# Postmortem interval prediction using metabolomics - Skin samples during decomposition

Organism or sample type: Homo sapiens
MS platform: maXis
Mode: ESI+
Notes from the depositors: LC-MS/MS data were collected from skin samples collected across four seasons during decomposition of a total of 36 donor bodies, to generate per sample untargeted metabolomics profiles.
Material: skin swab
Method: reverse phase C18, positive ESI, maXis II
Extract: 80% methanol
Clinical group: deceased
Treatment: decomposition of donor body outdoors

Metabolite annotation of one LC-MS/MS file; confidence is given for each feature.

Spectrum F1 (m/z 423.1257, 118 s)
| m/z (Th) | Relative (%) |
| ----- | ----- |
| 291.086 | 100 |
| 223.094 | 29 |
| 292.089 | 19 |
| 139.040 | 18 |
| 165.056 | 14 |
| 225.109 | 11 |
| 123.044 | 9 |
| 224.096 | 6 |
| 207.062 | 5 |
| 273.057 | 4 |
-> C20H22O10, [M+H]+: OCC1OC(Oc2cc(O)c3c(c2)OC(c2ccc(O)c(O)c2)C(O)C3)C(O)C1O or an isomer (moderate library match). Could also be 2-[[(2R,3S)-2-(3,4-dihydroxyphenyl)-3,5-dihydroxy-3,4-dihydro-2H-chromen-7-yl]oxy]oxane-3,4,5-triol (Oc1ccc(C2Oc3cc(OC4OCC(O)C(O)C4O)cc(O)c3CC2O)cc1O).
Peak formulas, by exact mass: 291.086 C15H15O6+; 165.056 C9H9O3+; 139.040 C7H7O3+; 123.044 C7H7O2+

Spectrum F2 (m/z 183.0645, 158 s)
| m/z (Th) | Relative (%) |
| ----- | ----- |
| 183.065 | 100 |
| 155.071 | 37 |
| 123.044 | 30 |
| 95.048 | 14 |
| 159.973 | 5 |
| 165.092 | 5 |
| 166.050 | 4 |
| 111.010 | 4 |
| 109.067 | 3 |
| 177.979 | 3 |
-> C9H11O4+; most likely C9H10O4 as [M+H]+. No structure assigned. (p = 0.93).
Peak formulas, by exact mass: 183.065 C9H11O4+ precursor; 155.071 C8H11O3+ (loss of CO); 123.044 C7H7O2+ (loss of C2H4O2); 95.048 C6H7O+ (loss of C3H4O3)
Structure candidates for C9H10O4 [M+H]+, most likely first: Syringaldehyde, COc1cc(C=O)cc(OC)c1O (24%); 2-hydroxy-4,6-dimethoxybenzaldehyde, COc1cc(O)c(C=O)c(OC)c1 (12%); methyl 5-formyl-4,5-dihydrooxepine-2-carboxylate, COC(=O)C1=CCC(C=O)C=CO1 (8%); not listed (56%)

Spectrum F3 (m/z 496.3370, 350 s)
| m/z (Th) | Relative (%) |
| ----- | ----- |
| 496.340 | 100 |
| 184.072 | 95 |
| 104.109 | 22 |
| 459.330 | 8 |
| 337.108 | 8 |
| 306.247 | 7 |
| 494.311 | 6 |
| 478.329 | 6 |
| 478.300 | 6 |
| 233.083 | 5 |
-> Composition C24H51NO7P+; not identified further. Class: Glycerophospholipids. (p = 0.98).
Peak formulas, by exact mass: 496.340 C24H51NO7P+ precursor; 478.329 C24H49NO6P+ (loss of H2O); 184.072 C5H15NO4P+; 104.109 C5H14NO+

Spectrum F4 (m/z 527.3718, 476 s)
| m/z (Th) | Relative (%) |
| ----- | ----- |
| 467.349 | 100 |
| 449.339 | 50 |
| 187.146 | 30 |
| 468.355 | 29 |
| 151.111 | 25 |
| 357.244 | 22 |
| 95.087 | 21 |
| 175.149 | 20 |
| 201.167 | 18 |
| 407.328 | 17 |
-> Composition C33H51O5+; not identified further. (p = 0.99).
Peak formulas, by exact mass: 467.349 C31H47O3+ (loss of C2H4O2); 449.339 C31H45O2+ (loss of C2H6O3); 407.328 C29H43O+; 357.244 C23H33O3+; 175.149 C13H19+; 151.111 C10H15O+; 95.087 C7H11+
Structure candidates for C33H50O5 [M+H]+, most likely first: COC(=O)C12CCC3(C)C(=CCC4C5(C)CCC(=O)C(C)(C)C5CCC43C)C1CC(C)(C)C(OC(C)=O)C2 (6%); COC(=O)C12CCC(C)=C(C=CC34OC3(C)CCC3C(C)(C)C(OC(C)=O)CCC34C)C1CC(C)(C)CC2 (5%); not listed (89%)
